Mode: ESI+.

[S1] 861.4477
145.0648 14 = C10H9O+ | 159.0804 8 = C11H11O+ | 171.1174 5 = C13H15+ | 173.1327 26 = C13H17+ | 175.1114 6 = C12H15O+ | 187.1483 33 = C14H19+ | 189.1279 7 = C13H17O+ | 191.1431 13 = C13H19O+ | 197.1333 6 = C15H17+ | 215.1432 97 = C15H19O+ | 233.1536 26 = C15H21O2+ | 251.1642 100 = C15H23O3+
What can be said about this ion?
Composition C42H69O18+; not identified further. Elutes at 253 s.

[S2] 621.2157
205.0475 8 = C9H10NaO4+ | 232.0705 12 = C11H13NaO4+• | 249.0733 6 = C11H14NaO5+ | 367.1002 1 = C15H20NaO9+ | 381.1155 20 = C16H22NaO9+ | 393.1153 2 = C17H22NaO9+ | 395.1313 16 = C17H24NaO9+ | 411.1272 3 | 459.1627 26 = C22H28NaO9+ | 591.2034 2 = C27H36NaO13+ loss of CH2O | 621.2156 100 = C28H38NaO14+ precursor
Identity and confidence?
Ion C28H38NaO14+, likely [M+Na]+ of C28H38O14; structure open. Likely class: Lignan glycosides. Elutes at 254 s.
Candidates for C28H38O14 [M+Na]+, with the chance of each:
- 44% COc1cc(C=CCO)cc(OC)c1OC(CO)C(O)c1cc(OC)c(OC2OC(CO)C(O)C(O)C2O)c(OC)c1
- 4% COc1cc(C(O)C(COC2OC(CO)C(O)C(O)C2O)Oc2c(OC)cc(CC=CO)cc2OC)cc(OC)c1O
- 4% COc1cc(OC(CO)C(O)c2cc(OC)c(OC3OC(CO)C(O)C(O)C3O)c(OC)c2)c(OC)cc1C=CCO
- 48% not listed

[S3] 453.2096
203.0527 10 = C6H12NaO6+ | 273.1463 9 = C15H22NaO3+ | 279.9524 1 | 349.9356 1 | 396.8405 1 | 409.1836 15 = C19H30NaO8+ loss of C2H4O | 443.8347 1 | 453.2097 100 = C21H34NaO9+ precursor
Identity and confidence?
Composition C21H34NaO9+; not identified further. Possibly formed in the source. Elutes at 254 s.

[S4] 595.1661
71.0499 13 = C4H7O+ | 85.0290 21 = C4H5O2+ | 129.0547 6 = C6H9O3+ | 287.0555 7 = C15H11O6+ | 303.0500 100 = C15H11O7+ | 449.1093 9 = C21H21O11+
Best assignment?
[M+H]+, C27H30O15, CC1OC(Oc2cc(O)c3c(=O)c(OC4OC(C)C(O)C(O)C4O)c(-c4ccc(O)c(O)c4)oc3c2)C(O)C(O)C1O, Quercetin-3,7-O-alpha-L-dirhamnopyranoside [level 2] Isomers are not excluded. Compound class: Flavonoids. Elutes at 254 s.

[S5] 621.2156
205.0473 9 = C9H10NaO4+ | 232.0707 12 = C11H13NaO4+• | 233.0783 1 = C11H14NaO4+ | 249.0733 5 = C11H14NaO5+ | 367.0988 1 = C15H20NaO9+ | 381.1155 20 = C16H22NaO9+ | 393.1153 2 = C17H22NaO9+ | 395.1313 15 = C17H24NaO9+ | 411.1269 3 | 459.1626 25 = C22H28NaO9+ | 591.2084 1 = C27H36NaO13+ loss of CH2O | 621.2155 100 = C28H38NaO14+ precursor
What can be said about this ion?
Ion C28H38NaO14+, likely [M+Na]+ of C28H38O14; structure open. Likely class: Lignan glycosides. Elutes at 254 s.
Candidates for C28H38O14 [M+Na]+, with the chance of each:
- 44% COc1cc(C=CCO)cc(OC)c1OC(CO)C(O)c1cc(OC)c(OC2OC(CO)C(O)C(O)C2O)c(OC)c1
- 4% COc1cc(C(O)C(COC2OC(CO)C(O)C(O)C2O)Oc2c(OC)cc(CC=CO)cc2OC)cc(OC)c1O
- 4% COc1cc(OC(CO)C(O)c2cc(OC)c(OC3OC(CO)C(O)C(O)C3O)c(OC)c2)c(OC)cc1C=CCO
- 48% not listed

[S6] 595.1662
71.0498 15 = C4H7O+ | 85.0290 20 = C4H5O2+ | 129.0549 7 = C6H9O3+ | 287.0552 7 = C15H11O6+ | 303.0499 100 = C15H11O7+ | 449.1068 9 = C21H21O11+
Which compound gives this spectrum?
Level 2: Quercetin-3,7-O-alpha-L-dirhamnopyranoside | C27H30O15 | [M+H]+ | CC1OC(Oc2cc(O)c3c(=O)c(OC4OC(C)C(O)C(O)C4O)c(-c4ccc(O)c(O)c4)oc3c2)C(O)C(O)C1O Stereochemistry is not determined. Compound class: Phenylpropanoids and polyketides > Flavonoids. Elutes at 255 s.

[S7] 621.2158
185.0413 1 = C6H10NaO5+ | 205.0472 7 = C9H10NaO4+ | 232.0704 10 = C11H13NaO4+• | 233.0792 1 = C11H14NaO4+ | 249.0730 4 = C11H14NaO5+ | 381.1161 16 = C16H22NaO9+ | 393.1160 2 = C17H22NaO9+ | 395.1313 15 = C17H24NaO9+ | 411.1258 2 = C17H24NaO10+ | 458.1601 1 | 459.1630 22 = C22H28NaO9+ | 621.2159 100 = C28H38NaO14+ precursor
Identity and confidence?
Ion C28H38NaO14+, likely [M+Na]+ of C28H38O14; structure open. Likely class: Lignan glycosides. Elutes at 256 s.
Candidates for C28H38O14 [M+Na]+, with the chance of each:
- 44% COc1cc(C=CCO)cc(OC)c1OC(CO)C(O)c1cc(OC)c(OC2OC(CO)C(O)C(O)C2O)c(OC)c1
- 4% COc1cc(C(O)C(COC2OC(CO)C(O)C(O)C2O)Oc2c(OC)cc(CC=CO)cc2OC)cc(OC)c1O
- 4% COc1cc(OC(CO)C(O)c2cc(OC)c(OC3OC(CO)C(O)C(O)C3O)c(OC)c2)c(OC)cc1C=CCO
- 48% not listed

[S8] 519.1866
131.0496 11 = C9H7O+ | 137.0600 38 = C8H9O2+ | 151.0390 23 = C8H7O3+ | 161.0598 100 = C10H9O2+ | 165.0547 14 = C9H9O3+ | 195.0652 18 = C10H11O4+ | 289.0859 18 | 307.0970 43 = C19H15O4+ | 309.1123 18 = C19H17O4+ | 321.1120 41 = C20H17O4+ | 323.1271 12 = C20H19O4+ | 327.1231 37 = C19H19O5+ | 339.1233 38 = C20H19O5+ | 357.1339 18 = C20H21O6+
Which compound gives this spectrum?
Composition C26H31O11+; not identified further. Elutes at 257 s.

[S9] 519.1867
137.0598 71 = C8H9O2+ | 151.0392 22 = C8H7O3+ | 161.0598 92 = C10H9O2+ | 163.0753 23 = C10H11O2+ | 191.0703 20 = C11H11O3+ | 217.0861 22 = C13H13O3+ | 289.0859 38 | 307.0966 93 = C19H15O4+ | 309.1125 31 = C19H17O4+ | 321.1124 100 = C20H17O4+ | 323.1276 20 = C20H19O4+ | 327.1229 87 = C19H19O5+ | 339.1229 87 = C20H19O5+ | 357.1331 37 = C20H21O6+
What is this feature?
Composition C26H31O11+; not identified further. Elutes at 257 s.

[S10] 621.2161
82.9398 4 | 205.0480 7 = C9H10NaO4+ | 232.0700 8 = C11H13NaO4+• | 249.0734 6 = C11H14NaO5+ | 334.7122 7 | 334.7470 11 | 334.8043 5 | 381.1153 14 = C16H22NaO9+ | 395.1307 11 = C17H24NaO9+ | 459.1631 29 = C22H28NaO9+ | 621.2156 100 = C28H38NaO14+ precursor
Identity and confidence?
Ion C28H38NaO14+, likely [M+Na]+ of C28H38O14; structure open. Likely class: Lignan glycosides. Elutes at 257 s.
Candidates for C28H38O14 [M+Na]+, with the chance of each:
- 44% COc1cc(C=CCO)cc(OC)c1OC(CO)C(O)c1cc(OC)c(OC2OC(CO)C(O)C(O)C2O)c(OC)c1
- 4% COc1cc(C(O)C(COC2OC(CO)C(O)C(O)C2O)Oc2c(OC)cc(CC=CO)cc2OC)cc(OC)c1O
- 4% COc1cc(OC(CO)C(O)c2cc(OC)c(OC3OC(CO)C(O)C(O)C3O)c(OC)c2)c(OC)cc1C=CCO
- 48% not listed

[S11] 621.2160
205.0467 8 = C9H10NaO4+ | 232.0703 9 = C11H13NaO4+• | 249.0732 4 = C11H14NaO5+ | 291.8602 3 | 326.9536 3 | 334.7195 7 | 334.7560 10 | 334.8205 4 | 381.1170 17 | 393.1151 3 = C17H22NaO9+ | 395.1311 9 = C17H24NaO9+ | 411.1335 4 | 459.1624 31 = C22H28NaO9+ | 621.2153 100 = C28H38NaO14+ precursor
Identity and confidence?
Ion C28H38NaO14+, likely [M+Na]+ of C28H38O14; structure open. Likely class: Lignan glycosides. Elutes at 258 s.
Candidates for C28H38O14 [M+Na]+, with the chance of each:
- 44% COc1cc(C=CCO)cc(OC)c1OC(CO)C(O)c1cc(OC)c(OC2OC(CO)C(O)C(O)C2O)c(OC)c1
- 4% COc1cc(C(O)C(COC2OC(CO)C(O)C(O)C2O)Oc2c(OC)cc(CC=CO)cc2OC)cc(OC)c1O
- 4% COc1cc(OC(CO)C(O)c2cc(OC)c(OC3OC(CO)C(O)C(O)C3O)c(OC)c2)c(OC)cc1C=CCO
- 48% not listed

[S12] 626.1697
71.0499 5 = C4H7O+ | 85.0289 13 = C4H5O2+ | 129.0542 7 = C6H9O3+ | 273.0394 16 = C14H9O6+ | 301.0345 100 = C15H9O7+
Which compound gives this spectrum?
Ion C27H32NO16+, likely [M+NH4]+ of C27H28O16; structure open. Elutes at 261 s.

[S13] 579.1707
71.0499 14 = C4H7O+ | 85.0290 18 = C4H5O2+ | 129.0548 7 = C6H9O3+ | 287.0551 100 = C15H11O6+ | 433.1133 9 = C21H21O10+
Best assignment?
Kaempferitrin, C27H30O14, [M+H]+, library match (level 2). SMILES CC1OC(Oc2cc(O)c3c(=O)c(OC4OC(C)C(O)C(O)C4O)c(-c4ccc(O)cc4)oc3c2)C(O)C(O)C1O Isomers are not excluded. Compound class: Phenylpropanoids and polyketides / Flavonoids. Elutes at 263 s.

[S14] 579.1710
71.0499 14 = C4H7O+ | 85.0291 18 = C4H5O2+ | 129.0546 6 = C6H9O3+ | 287.0552 100 = C15H11O6+ | 433.1127 9 = C21H21O10+
Best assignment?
Neutral formula C27H30O14 ([M+H]+); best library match Kaempferitrin, SMILES CC1OC(Oc2cc(O)c3c(=O)c(OC4OC(C)C(O)C(O)C4O)c(-c4ccc(O)cc4)oc3c2)C(O)C(O)C1O. Stereochemistry is not determined. Belongs to Flavonoids. Elutes at 264 s.

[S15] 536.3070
71.0499 10 = C4H7O+ | 85.0290 20 = C4H5O2+ | 119.0855 6 = C9H11+ | 129.0550 14 = C6H9O3+ | 133.1013 7 = C10H13+ | 147.0653 10 = C6H11O4+ | 167.0552 7 = C5H11O6+ | 175.1484 100 = C13H19+ | 193.1591 10 = C13H21O+ | 299.0616 19 = C9H15O11+ | 415.0368 4
Which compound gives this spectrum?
Ion C25H46NO11+, likely [M+NH4]+ of C25H42O11; structure open. Elutes at 265 s.

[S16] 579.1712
71.0499 16 = C4H7O+ | 85.0291 18 = C4H5O2+ | 287.0553 100 = C15H11O6+ | 334.7621 7 | 433.1120 9 = C21H21O10+
Best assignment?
Kaempferitrin, C27H30O14, [M+H]+, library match (level 2). SMILES CC1OC(Oc2cc(O)c3c(=O)c(OC4OC(C)C(O)C(O)C4O)c(-c4ccc(O)cc4)oc3c2)C(O)C(O)C1O Stereochemistry is not determined. Compound class: Phenylpropanoids and polyketides / Flavonoids. Elutes at 266 s.

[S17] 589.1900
175.0369 2 = C8H8NaO3+ | 185.0418 1 = C6H10NaO5+ | 191.0713 1 = C11H11O3+ | 217.0473 2 = C10H10NaO4+ | 219.0632 4 = C10H12NaO4+ | 225.9457 1 | 230.0549 2 = C11H11NaO4+• | 341.1377 1 | 351.1054 15 = C15H20NaO8+ | 363.1052 2 = C16H20NaO8+ | 365.1214 11 = C16H22NaO8+ | 395.1306 3 = C17H24NaO9+ | 427.1362 18 = C21H24NaO8+ | 589.1895 100 = C27H34NaO13+ precursor
What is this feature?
Ion C27H34NaO13+, likely [M+Na]+ of C27H34O13; structure open. Likely class: Lignan glycosides. Elutes at 266 s.

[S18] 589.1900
175.0367 2 = C8H8NaO3+ | 185.0427 1 = C6H10NaO5+ | 217.0473 2 = C10H10NaO4+ | 219.0633 4 = C10H12NaO4+ | 230.0553 3 = C11H11NaO4+• | 232.0713 1 | 351.0636 1 | 351.1057 15 = C15H20NaO8+ | 363.1043 1 = C16H20NaO8+ | 365.1209 7 = C16H22NaO8+ | 381.1154 1 = C16H22NaO9+ | 395.1307 3 = C17H24NaO9+ | 427.1366 15 = C21H24NaO8+ | 589.1896 100 = C27H34NaO13+ precursor
Best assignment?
Ion C27H34NaO13+, likely [M+Na]+ of C27H34O13; structure open. Elutes at 267 s.

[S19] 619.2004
205.0469 9 = C9H10NaO4+ | 232.0708 17 = C11H13NaO4+• | 247.0576 5 = C11H12NaO5+ | 249.0742 3 = C11H14NaO5+ | 317.0811 3 = C20H13O4+ | 381.1144 15 = C16H22NaO9+ | 393.1154 4 = C17H22NaO9+ | 395.1316 14 = C17H24NaO9+ | 409.1119 2 | 423.2551 2 | 457.1467 55 = C22H26NaO9+ | 619.2002 100 = C28H36NaO14+ precursor
Identity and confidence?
Ion C28H36NaO14+, likely [M+Na]+ of C28H36O14; structure open. Likely class: Lignan glycosides. Elutes at 267 s.
Candidates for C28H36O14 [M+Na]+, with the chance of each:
- 11% COc1cc(C=CC=O)cc(OC)c1OC(CO)C(O)c1cc(OC)c(OC2OC(CO)C(O)C(O)C2O)c(OC)c1 (in silico)
- 89% not listed

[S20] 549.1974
85.0290 10 = C4H5O2+ | 149.0597 12 = C9H9O2+ | 161.0600 33 = C10H9O2+ | 177.0548 100 = C10H9O3+ | 191.0707 16 = C11H11O3+ | 192.0784 5 | 193.0490 5 = C10H9O4+ | 193.0865 30 = C11H13O3+ | 207.0656 8 = C11H11O4+ | 215.0705 5 = C13H11O3+ | 225.0760 5 = C11H13O5+ | 303.0496 37 = C15H11O7+ | 337.1078 6 = C20H17O5+ | 369.1335 5 = C21H21O6+
What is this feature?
Composition C27H33O12+; not identified further. Elutes at 267 s.

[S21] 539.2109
239.9028 2 | 245.0634 11 = C8H14NaO7+ | 273.1457 11 = C15H22NaO3+ | 289.0524 36 = C9H14NaO9+ | 291.1568 10 = C15H24NaO4+ | 404.1657 2 | 451.1927 6 = C21H32NaO9+ loss of C3H4O3 | 453.2119 10 | 495.2267 28 | 539.2101 100 = C24H36NaO12+ precursor
What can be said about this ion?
Ion C24H36NaO12+, likely [M+Na]+ of C24H36O12; structure open. Elutes at 268 s.

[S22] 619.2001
148.0082 2 | 205.0474 10 = C9H10NaO4+ | 230.0559 5 = C11H11NaO4+• | 232.0702 3 | 249.0732 6 = C11H14NaO5+ | 278.7647 2 | 285.9832 2 | 381.1152 18 = C16H22NaO9+ | 395.1316 14 = C17H24NaO9+ | 411.1723 2 | 457.1473 34 = C22H26NaO9+ | 503.8800 2 | 619.2004 100 = C28H36NaO14+ precursor
What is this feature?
Ion C28H36NaO14+, likely [M+Na]+ of C28H36O14; structure open. Likely class: Lignan glycosides. Elutes at 268 s.
Candidates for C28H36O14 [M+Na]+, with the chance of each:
- 11% COc1cc(C=CC=O)cc(OC)c1OC(CO)C(O)c1cc(OC)c(OC2OC(CO)C(O)C(O)C2O)c(OC)c1 (in silico)
- 89% not listed

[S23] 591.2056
57.9538 3 | 352.1129 4 = C15H21NaO8+• | 365.1208 13 = C16H22NaO8+ | 379.1355 23 = C17H24NaO8+ | 395.1330 5 | 429.1516 18 = C21H26NaO8+ | 591.2050 100 = C27H36NaO13+ precursor
Best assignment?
Composition C27H36NaO13+; not identified further. Elutes at 269 s.

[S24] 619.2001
205.0474 11 = C9H10NaO4+ | 230.0551 3 = C11H11NaO4+• | 249.0738 6 = C11H14NaO5+ | 381.1160 18 = C16H22NaO9+ | 393.1164 1 | 395.1316 15 = C17H24NaO9+ | 411.1253 2 = C17H24NaO10+ | 457.0827 2 | 457.1473 29 = C22H26NaO9+ | 619.2003 100 = C28H36NaO14+ precursor
What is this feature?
Ion C28H36NaO14+, likely [M+Na]+ of C28H36O14; structure open. Likely class: Lignan glycosides. Elutes at 269 s.
Candidates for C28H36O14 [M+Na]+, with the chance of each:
- 11% COc1cc(C=CC=O)cc(OC)c1OC(CO)C(O)c1cc(OC)c(OC2OC(CO)C(O)C(O)C2O)c(OC)c1 (in silico)
- 89% not listed

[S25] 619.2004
120.8797 3 | 191.0703 3 = C11H11O3+ | 205.0469 7 = C9H10NaO4+ | 230.0550 4 = C11H11NaO4+• | 249.0715 5 | 381.1164 17 | 395.1327 12 | 457.1474 25 = C22H26NaO9+ | 521.0646 3 | 619.2006 100 = C28H36NaO14+ precursor
Best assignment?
Ion C28H36NaO14+, likely [M+Na]+ of C28H36O14; structure open. Likely class: Lignan glycosides. Elutes at 270 s.
Candidates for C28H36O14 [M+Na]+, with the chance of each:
- 11% COc1cc(C=CC=O)cc(OC)c1OC(CO)C(O)c1cc(OC)c(OC2OC(CO)C(O)C(O)C2O)c(OC)c1 (in silico)
- 89% not listed

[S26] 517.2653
71.0498 14 = C4H7O+ | 85.0290 30 = C4H5O2+ | 109.0652 69 = C7H9O+ | 109.1017 11 = C8H13+ | 123.0806 6 = C8H11O+ | 129.0548 10 = C6H9O3+ | 135.0806 20 = C9H11O+ | 147.0653 6 = C6H11O4+ | 153.0912 6 = C9H13O2+ | 173.1326 15 = C13H17+ | 191.1431 100 = C13H19O+ | 209.1537 89 = C13H21O2+
Annotation?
Composition C25H41O11+; not identified further. Likely class: Fatty Acyls. Elutes at 272 s.

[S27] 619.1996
185.0429 2 = C6H10NaO5+ | 205.0476 9 = C9H10NaO4+ | 230.0559 5 = C11H11NaO4+• | 231.0644 2 = C13H11O4+ | 249.0737 5 = C11H14NaO5+ | 263.0733 2 = C8H16NaO8+ | 264.0738 2 | 381.1151 15 = C16H22NaO9+ | 395.1309 14 = C17H24NaO9+ | 411.1296 2 = C19H23O10+ | 427.1325 3 | 456.1371 2 | 457.1470 32 = C22H26NaO9+ | 619.2011 100 = C28H36NaO14+ precursor
Which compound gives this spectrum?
Ion C28H36NaO14+, likely [M+Na]+ of C28H36O14; structure open. Likely class: Lignan glycosides. Elutes at 273 s.
Candidates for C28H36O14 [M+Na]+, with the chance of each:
- 11% COc1cc(C=CC=O)cc(OC)c1OC(CO)C(O)c1cc(OC)c(OC2OC(CO)C(O)C(O)C2O)c(OC)c1 (in silico)
- 89% not listed

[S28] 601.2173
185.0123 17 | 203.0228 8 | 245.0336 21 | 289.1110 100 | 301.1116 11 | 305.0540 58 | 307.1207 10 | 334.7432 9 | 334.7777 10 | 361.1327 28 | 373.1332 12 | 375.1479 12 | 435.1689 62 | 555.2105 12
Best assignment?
Unassigned. Elutes at 273 s.

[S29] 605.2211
54.0235 1 | 81.9314 1 | 189.0524 5 = C9H10NaO3+ | 232.0704 9 = C11H13NaO4+• | 233.0790 2 = C11H14NaO4+ | 365.1198 8 = C16H22NaO8+ | 379.1367 19 = C17H24NaO8+ | 395.1312 8 = C17H24NaO9+ | 442.1603 4 = C22H27NaO8+• | 443.1678 17 = C22H28NaO8+ | 459.1657 2 = C24H27O9+ | 585.0596 1 | 602.0482 2 | 605.2205 100 = C28H38NaO13+ precursor
Best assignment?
Ion C28H38NaO13+, likely [M+Na]+ of C28H38O13; structure open. Elutes at 277 s.
Candidates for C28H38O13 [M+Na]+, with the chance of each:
- 16% COc1cc(C=CCO)cc(OC)c1OC(CO)Cc1cc(OC)c(OC2OC(CO)C(O)C(O)C2O)c(OC)c1 (in silico)
- 7% COc1cc(C=CCO)cc(OC)c1OC(C)C(O)c1cc(OC)c(OC2OC(CO)C(O)C(O)C2O)c(OC)c1
- 77% not listed

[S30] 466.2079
85.0292 2 = C4H5O2+ | 107.0491 3 = C7H7O+ | 122.0602 13 = C7H8NO+ | 150.0916 12 = C9H12NO+ | 168.1020 4 = C9H14NO2+ | 197.0811 3 = C10H13O4+ | 210.1132 2 = C11H16NO3+ | 303.0509 5 | 304.0537 11 | 334.7512 3 | 334.7864 2 | 406.1866 19 = C21H28NO7+ loss of C2H4O2 | 424.1975 3 = C21H30NO8+ loss of C2H2O | 466.2077 100 = C23H32NO9+ precursor
What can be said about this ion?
Ion C23H32NO9+, likely [M+H]+ of C23H31NO9; structure open. Likely class: Carboxylic acids and derivatives. Elutes at 277 s.
Candidates, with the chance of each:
- 16% CC=C1C(=O)OC2CCN(C)CC=C(COC(=O)C(C)(OC(C)=O)C(C)C1OC(C)=O)C2=O as [M+H]+
- 3% CC(=O)OC(C)C1(O)CC(C)C(C)(OC(C)=O)C(=O)OCC2=CCN(C)CCC(OC1=O)C2=O as [M+H-H2O]+
- 81% not listed

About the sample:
Sample origin: Arnoglossum plantagineum
MS platform: Orbitrap Fusion
This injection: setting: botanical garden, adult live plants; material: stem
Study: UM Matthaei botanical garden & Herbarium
